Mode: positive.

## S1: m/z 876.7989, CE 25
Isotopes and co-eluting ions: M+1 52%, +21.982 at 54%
  81.0703	17 <C6H9+>
  83.0860	10 <C6H11+>
  85.1017	7 <C6H13+>
  95.0858	21 <C7H11+>
  97.1014	8 <C7H13+>
  109.1013	13 <C8H13+>
  123.1167	7 <C9H15+>
  184.0729	11
  239.2368	7 <C16H31O+>
  263.2357	7
  265.2515	6
  575.5023	80 <C37H67O4+>
  576.5043	7
  577.5168	84
  578.5209	8
  579.5328	91
  602.5215	8
  603.5331	100 <C39H71O4+>
Level 3: TG 52:2 | C55H102O6 | [M+NH4]+. Sum composition; the individual chains are not resolved. RT = 14.9 min

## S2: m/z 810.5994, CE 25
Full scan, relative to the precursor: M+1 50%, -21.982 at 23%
  86.0968	4
  124.9997	2
  184.0729	100 <C5H15NO4P+>
  810.5946	6 <precursor>
Ion C46H85NO8P+, likely [M+H]+ of C46H84NO8P; structure open. Class: Glycerophospholipids. (p = 1.00). RT = 14.9 min

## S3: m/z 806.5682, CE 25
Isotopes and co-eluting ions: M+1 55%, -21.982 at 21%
  86.0968	4 <C5H12N+>
  124.9997	2
  184.0729	100 <C5H15NO4P+>
  806.5671	5 <precursor>
Lipid PC 38:6 (C46H80NO8P, [M+H]+); chains and positions are not fixed. (p = 0.97). RT = 14.9 min

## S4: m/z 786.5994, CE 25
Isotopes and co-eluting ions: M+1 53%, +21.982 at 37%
  86.0968	4
  124.9998	2
  184.0730	100 <C5H15NO4P+>
  786.6009	5 <precursor>
Composition C44H85NO8P+; not identified further. Class: Glycerophospholipids. (p = 1.00). RT = 15.0 min

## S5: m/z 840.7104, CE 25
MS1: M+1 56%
  81.0703	38 <C6H9+>
  93.0701	15 <C7H9+>
  95.0858	30 <C7H11+>
  107.0856	14 <C8H11+>
  109.1012	20 <C8H13+>
  119.0856	12 <C9H11+>
  121.1011	16 <C9H13+>
  123.1167	21 <C9H15+>
  133.1011	14 <C10H13+>
  147.1167	12 <C11H15+>
  184.0730	16
  189.1635	20 <C14H21+>
  263.2362	13 <C18H31O+>
  337.2725	36
  543.4397	62 <C35H59O4+>
  545.4551	21 <C35H61O4+>
  547.4695	17
  599.5021	100 <C39H67O4+>
triacylglycerol; TG 50:6; C53H90O6; [M+NH4]+. RT = 15.0 min

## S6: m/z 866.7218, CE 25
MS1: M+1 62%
  79.0547	11 <C6H7+>
  81.0704	35 <C6H9+>
  93.0701	14 <C7H9+>
  95.0859	28 <C7H11+>
  107.0857	13 <C8H11+>
  109.1014	18 <C8H13+>
  121.1012	22 <C9H13+>
  123.1169	14 <C9H15+>
  135.1166	16 <C10H15+>
  147.1166	10 <C11H15+>
  263.2362	14 <C18H31O+>
  337.2737	14 <C21H37O3+>
  551.5032	26 <C35H67O4+>
  569.4550	100 <C37H61O4+>
  571.4709	41 <C37H63O4+>
  575.5036	26 <C37H67O4+>
  597.4871	34 <C39H65O4+>
  599.5027	54 <C39H67O4+>
Level 3: TG 52:7 | C55H92O6 | [M+NH4]+. RT = 15.0 min

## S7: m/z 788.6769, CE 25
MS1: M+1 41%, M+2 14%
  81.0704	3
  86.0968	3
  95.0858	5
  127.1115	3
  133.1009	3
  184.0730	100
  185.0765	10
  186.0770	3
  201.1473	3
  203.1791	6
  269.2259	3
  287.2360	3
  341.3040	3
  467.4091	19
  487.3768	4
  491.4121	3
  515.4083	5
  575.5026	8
Not annotated. RT = 15.0 min

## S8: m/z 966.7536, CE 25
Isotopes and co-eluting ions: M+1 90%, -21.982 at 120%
  79.0546	33 <C6H7+>
  81.0703	48 <C6H9+>
  91.0545	48 <C7H7+>
  93.0702	41 <C7H9+>
  95.0857	44 <C7H11+>
  105.0702	36 <C8H9+>
  107.0855	26 <C8H11+>
  109.1013	24 <C8H13+>
  117.0696	25 <C9H9+>
  119.0857	34 <C9H11+>
  121.1011	33 <C9H13+>
  131.0854	37 <C10H11+>
  133.1009	34 <C10H13+>
  145.1011	31 <C11H13+>
  203.1788	25
  621.4872	100 <C41H65O4+>
  645.4857	35
  647.5016	36 <C43H67O4+>
Ion C63H100NO6+, likely [M+NH4]+ of C63H96O6; structure open. (p = 0.97). RT = 15.0 min

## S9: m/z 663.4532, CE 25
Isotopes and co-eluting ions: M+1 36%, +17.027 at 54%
  81.0698	1
  203.1788	1
  296.3299	6
  297.3331	4
  341.3047	5
  342.3073	5
  383.1403	3 <C22H24O4P+>
  439.2025	22 <C26H32O4P+>
  495.2650	100 <C30H40O4P+>
  551.3275	71 <C34H48O4P+>
  607.3902	41 <C38H56O4P+>
  628.5363	2
  645.6766	6
  663.4532	10 <precursor>
Level 2: Tris(2,4-di-tert-butylphenyl)phosphate | C42H63O4P | [M+H]+ | CC(C)(C)c1ccc(OP(=O)(Oc2ccc(C(C)(C)C)cc2C(C)(C)C)Oc2ccc(C(C)(C)C)cc2C(C)(C)C)c(C(C)(C)C)c1 No standard was run, so an isomer is possible. Belongs to Organic phosphoric acids and derivatives. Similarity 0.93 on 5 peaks. RT = 15.0 min

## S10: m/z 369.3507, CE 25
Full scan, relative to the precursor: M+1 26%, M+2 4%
  81.0704	8 <C6H9+>
  95.0857	11 <C7H11+>
  109.1014	15 <C8H13+>
  121.1012	6 <C9H13+>
  123.1167	6 <C9H15+>
  135.1167	15 <C10H15+>
  147.1165	22 <C11H15+>
  149.1322	11 <C11H17+>
  161.1323	23 <C12H17+>
  163.1476	5 <C12H19+>
  175.1483	12 <C13H19+>
  189.1637	7 <C14H21+>
  203.1792	6 <C15H23+>
  215.1787	7
  243.2101	7 <C18H27+>
  257.2253	5
  259.2422	6 <C19H31+>
  369.3507	100 <precursor>
Composition C27H45+; not identified further. Class: Steroids and steroid derivatives. (p = 1.00). RT = 15.0 min

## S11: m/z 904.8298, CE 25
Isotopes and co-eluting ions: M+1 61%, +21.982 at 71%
  81.0703	20 <C6H9+>
  83.0858	16 <C6H11+>
  95.0858	27 <C7H11+>
  97.1013	11 <C7H13+>
  109.1014	15 <C8H13+>
  123.1165	11 <C9H15+>
  293.2101	21
  301.2314	16
  341.3034	12
  575.5048	13 <C37H67O4+>
  577.5165	26
  579.5312	20
  603.5345	100 <C39H71O4+>
  604.5391	26
  605.5514	82 <C39H73O4+>
  607.5648	44 <C39H75O4+>
  627.5339	21
  631.5798	22
triacylglycerol; TG 54:2; C57H106O6; [M+NH4]+. Sum composition; the individual chains are not resolved. RT = 15.0 min

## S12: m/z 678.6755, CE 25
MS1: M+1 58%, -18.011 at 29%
  252.2679	10 <C17H34N+>
  264.2680	100 <C18H34N+>
  278.2833	3
  282.2784	14 <C18H36NO+>
  292.2992	6 <C20H38N+>
  396.4190	2
  630.6562	2
  642.6534	5 <C44H84NO+>
  660.6654	14 <C44H86NO2+>
Lipid: Cer 18:1;O2/26:0 (C44H87NO3, [M+H]+). Double-bond positions are not determined. RT = 15.0 min

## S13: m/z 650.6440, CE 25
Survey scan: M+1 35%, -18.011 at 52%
  79.0546	2
  81.0703	6 <C6H9+>
  83.0859	2
  91.0545	3
  93.0702	3
  95.0858	4 <C7H11+>
  109.1013	3
  121.1011	2
  131.0856	2
  133.1009	2
  252.2681	10 <C17H34N+>
  264.2679	100 <C18H34N+>
  265.2714	3
  282.2786	15 <C18H36NO+>
  301.2381	2
  368.3872	3
  614.6225	4
  632.6321	18
ceramide; Cer 18:1;O2/24:0; C42H83NO3; [M+H]+. RT = 15.0 min

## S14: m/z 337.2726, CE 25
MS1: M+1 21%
  79.0546	4 <C6H7+>
  81.0703	22 <C6H9+>
  83.0860	9 <C6H11+>
  91.0546	4 <C7H7+>
  93.0701	7 <C7H9+>
  95.0858	22 <C7H11+>
  97.1016	7 <C7H13+>
  105.0700	4 <C8H9+>
  107.0856	6 <C8H11+>
  109.1013	11 <C8H13+>
  119.0857	4 <C9H11+>
  121.1013	7 <C9H13+>
  123.1166	8 <C9H15+>
  133.1012	6 <C10H13+>
  135.1166	5 <C10H15+>
  147.1163	4 <C11H15+>
  263.2367	6 <C18H31O+>
  337.2728	100 <precursor>
Composition C21H37O3+; not identified further. Possibly formed in the source. (p = 1.00). RT = 15.0 min

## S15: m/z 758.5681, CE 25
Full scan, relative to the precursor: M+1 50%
  86.0968	4
  124.9997	2
  184.0730	100 <C5H15NO4P+>
  758.5687	5 <precursor>
Lipid PC 34:2 (C42H80NO8P, [M+H]+); chains and positions are not fixed. (p = 0.99). RT = 15.0 min

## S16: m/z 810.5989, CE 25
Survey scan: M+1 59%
  86.0969	4 <C5H12N+>
  124.9998	2
  184.0730	100 <C5H15NO4P+>
  810.5986	5 <precursor>
Ion C46H85NO8P+, likely [M+H]+ of C46H84NO8P; structure open. (p = 1.00). RT = 15.0 min

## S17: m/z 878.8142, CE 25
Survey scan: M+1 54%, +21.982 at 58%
  81.0703	10 <C6H9+>
  83.0860	8 <C6H11+>
  85.1016	7 <C6H13+>
  95.0858	14 <C7H11+>
  97.1014	8 <C7H13+>
  109.1013	10 <C8H13+>
  123.1168	6 <C9H15+>
  137.1321	3
  239.2362	7
  265.2517	6
  576.5064	5
  577.5174	98 <C37H69O4+>
  578.5216	4
  579.5331	100 <C37H71O4+>
  580.5368	6
  581.5414	5
  604.5349	5
  605.5492	67 <C39H73O4+>
Lipid: TG 52:1 (C55H104O6, [M+NH4]+). RT = 15.1 min

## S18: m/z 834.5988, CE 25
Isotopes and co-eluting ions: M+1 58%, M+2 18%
  86.0969	4 <C5H12N+>
  124.9997	2
  184.0730	100 <C5H15NO4P+>
  600.5059	6
  834.5975	5 <precursor>
Ion C48H85NO8P+, likely [M+H]+ of C48H84NO8P; structure open. Class: Glycerophospholipids. (p = 1.00). RT = 15.1 min

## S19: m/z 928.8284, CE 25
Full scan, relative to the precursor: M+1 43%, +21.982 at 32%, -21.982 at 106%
  81.0702	34 <C6H9+>
  83.0861	19 <C6H11+>
  88.1125	17
  95.0856	35 <C7H11+>
  97.1013	18 <C7H13+>
  102.1280	16
  109.1011	20 <C8H13+>
  135.1163	17 <C10H15+>
  149.1325	19 <C11H17+>
  184.0723	26
  226.9286	21
  293.2093	45
  301.2130	15
  313.2738	16 <C19H37O3+>
  601.5187	100 <C39H69O4+>
  603.5330	23 <C39H71O4+>
  629.5586	73
  631.5773	58
Composition C59H110NO6+; not identified further. Class: Glycerolipids. (p = 0.99). RT = 15.1 min

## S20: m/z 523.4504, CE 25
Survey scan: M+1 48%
  81.0701	3
  83.0858	3
  95.0858	5 <C7H11+>
  109.1013	4 <C8H13+>
  123.1168	14 <C9H15+>
  145.1008	29 <C11H13+>
  147.1166	3
  157.1008	5 <C12H13+>
  159.1166	4
  169.1010	6 <C13H13+>
  171.1168	4 <C13H15+>
  173.1322	4
  183.1155	6
  185.1316	8
  197.1321	11 <C15H17+>
  211.1476	22 <C16H19+>
  225.1634	3
  267.2100	100 <C20H27+>
Composition C36H59O2+; not identified further. (p = 0.96). RT = 15.1 min

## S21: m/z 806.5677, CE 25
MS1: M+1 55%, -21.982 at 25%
  86.0968	4 <C5H12N+>
  124.9997	2
  184.0730	100 <C5H15NO4P+>
  806.5681	5 <precursor>
Lipid PC 38:6 (C46H80NO8P, [M+H]+); chains and positions are not fixed. (p = 0.97). RT = 15.1 min

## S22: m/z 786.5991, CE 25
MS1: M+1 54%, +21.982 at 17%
  86.0968	5 <C5H12N+>
  124.9997	2
  184.0730	100 <C5H15NO4P+>
  786.5994	4 <precursor>
Composition C44H85NO8P+; not identified further. Class: Glycerophospholipids. (p = 1.00). RT = 15.1 min

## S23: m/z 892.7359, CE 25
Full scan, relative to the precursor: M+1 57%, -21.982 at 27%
  81.0704	32 <C6H9+>
  93.0702	20 <C7H9+>
  95.0859	28 <C7H11+>
  107.0857	14 <C8H11+>
  109.1013	17 <C8H13+>
  121.1012	20 <C9H13+>
  133.1010	12 <C10H13+>
  135.1166	14 <C10H15+>
  161.1322	15 <C12H17+>
  163.1479	15 <C12H19+>
  243.2105	13 <C18H27+>
  261.2211	15 <C18H29O+>
  263.2363	11 <C18H31O+>
  335.2579	11 <C21H35O3+>
  337.2728	22 <C21H37O3+>
  595.4718	62 <C39H63O4+>
  597.4871	100 <C39H65O4+>
  599.5031	32 <C39H67O4+>
Lipid: TG 54:8 (C57H94O6, [M+NH4]+). Only the total of carbons and double bonds is known. RT = 15.1 min

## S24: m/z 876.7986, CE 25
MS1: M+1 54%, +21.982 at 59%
  81.0703	17 <C6H9+>
  83.0860	10 <C6H11+>
  85.1016	7 <C6H13+>
  95.0858	21 <C7H11+>
  97.1015	10 <C7H13+>
  109.1013	14 <C8H13+>
  123.1169	9 <C9H15+>
  135.1167	6 <C10H15+>
  239.2368	8 <C16H31O+>
  263.2367	7 <C18H31O+>
  265.2523	8 <C18H33O+>
  575.5023	79 <C37H67O4+>
  576.5051	8
  577.5172	83
  578.5240	5
  579.5328	93
  602.5225	7
  603.5333	100 <C39H71O4+>
Level 3: TG 52:2 | C55H102O6 | [M+NH4]+. Only the total of carbons and double bonds is known. RT = 15.1 min

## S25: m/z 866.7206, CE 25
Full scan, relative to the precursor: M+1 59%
  81.0703	54 <C6H9+>
  93.0703	27 <C7H9+>
  95.0858	51 <C7H11+>
  109.1013	29 <C8H13+>
  119.0854	22 <C9H11+>
  121.1012	32 <C9H13+>
  123.1167	23 <C9H15+>
  133.1010	22 <C10H13+>
  135.1166	24 <C10H15+>
  263.2365	21 <C18H31O+>
  337.2732	28 <C21H37O3+>
  545.4557	68 <C35H61O4+>
  551.5031	25 <C35H67O4+>
  569.4551	93 <C37H61O4+>
  571.4702	32
  573.4869	34 <C37H65O4+>
  575.5019	32 <C37H67O4+>
  599.5028	100 <C39H67O4+>
Level 3: TG 52:7 | C55H92O6 | [M+NH4]+. Sum composition; the individual chains are not resolved. RT = 15.1 min

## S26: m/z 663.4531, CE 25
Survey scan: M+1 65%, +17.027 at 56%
  81.0700	1
  85.1012	1
  203.1788	1
  264.2672	1
  265.2717	3
  266.2746	1
  293.3021	2
  301.2157	1
  337.2724	3
  341.3040	5
  342.3077	6
  383.1406	3 <C22H24O4P+>
  439.2023	22 <C26H32O4P+>
  495.2650	100 <C30H40O4P+>
  551.3274	75 <C34H48O4P+>
  607.3903	41 <C38H56O4P+>
  628.5395	1
  663.4531	10 <precursor>
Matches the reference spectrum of Tris(2,4-di-tert-butylphenyl)phosphate. Formula C42H63O4P, ion [M+H]+, structure CC(C)(C)c1ccc(OP(=O)(Oc2ccc(C(C)(C)C)cc2C(C)(C)C)Oc2ccc(C(C)(C)C)cc2C(C)(C)C)c(C(C)(C)C)c1. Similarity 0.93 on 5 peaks. RT = 15.1 min

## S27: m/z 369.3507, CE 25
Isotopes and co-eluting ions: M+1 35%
  81.0704	13 <C6H9+>
  83.0858	8 <C6H11+>
  95.0857	14 <C7H11+>
  109.1014	14 <C8H13+>
  111.1170	7 <C8H15+>
  123.1168	6 <C9H15+>
  135.1167	17 <C10H15+>
  147.1166	22 <C11H15+>
  149.1323	11 <C11H17+>
  161.1322	26 <C12H17+>
  163.1481	6 <C12H19+>
  175.1481	11 <C13H19+>
  189.1637	7 <C14H21+>
  215.1792	8 <C16H23+>
  243.2107	8 <C18H27+>
  257.2254	6
  259.2409	6
  369.3503	100 <precursor>
Composition C27H45+; not identified further. Class: Steroids and steroid derivatives. (p = 1.00). RT = 15.1 min

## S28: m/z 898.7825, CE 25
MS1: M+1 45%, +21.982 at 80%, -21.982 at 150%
  81.0704	18 <C6H9+>
  83.0860	6 <C6H11+>
  93.0702	5 <C7H9+>
  95.0859	16 <C7H11+>
  97.1014	6 <C7H13+>
  107.0856	4 <C8H11+>
  109.1013	11 <C8H13+>
  121.1012	8 <C9H13+>
  123.1168	6 <C9H15+>
  135.1166	7 <C10H15+>
  149.1324	4
  163.1476	4
  263.2365	11 <C18H31O+>
  265.2520	5 <C18H33O+>
  339.2881	5
  599.5027	54 <C39H67O4+>
  600.5054	6
  601.5180	100 <C39H69O4+>
[M+NH4]+ of TG 54:5, C57H100O6 (rule-based lipid annotation). Sum composition; the individual chains are not resolved. RT = 15.1 min

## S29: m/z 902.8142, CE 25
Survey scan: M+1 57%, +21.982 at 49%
  81.0702	10 <C6H9+>
  83.0859	6 <C6H11+>
  95.0856	12 <C7H11+>
  97.1014	6 <C7H13+>
  102.1279	6 <C6H16N+>
  109.1012	8 <C8H13+>
  121.1011	5 <C9H13+>
  123.1167	5 <C9H15+>
  135.1165	6 <C10H15+>
  265.2521	8 <C18H33O+>
  293.2096	6
  575.5027	7 <C37H67O4+>
  601.5179	20 <C39H69O4+>
  602.5222	12
  603.5326	100
  604.5346	9
  605.5505	22 <C39H73O4+>
  629.5634	5
triacylglycerol; TG 54:3; C57H104O6; [M+NH4]+. RT = 15.1 min

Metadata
Organism: Mus musculus
Instrument: Thermo Q Exactive Plus Orbitrap
Study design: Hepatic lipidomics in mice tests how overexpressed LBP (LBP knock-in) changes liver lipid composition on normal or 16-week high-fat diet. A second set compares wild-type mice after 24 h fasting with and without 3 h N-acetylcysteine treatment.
This injection: time: 3 h NAC; material: liver; method: positive mode, reversed phase C18; treatment: 24 h fasting then N-acetylcysteine; genotype: wild type
Dataset: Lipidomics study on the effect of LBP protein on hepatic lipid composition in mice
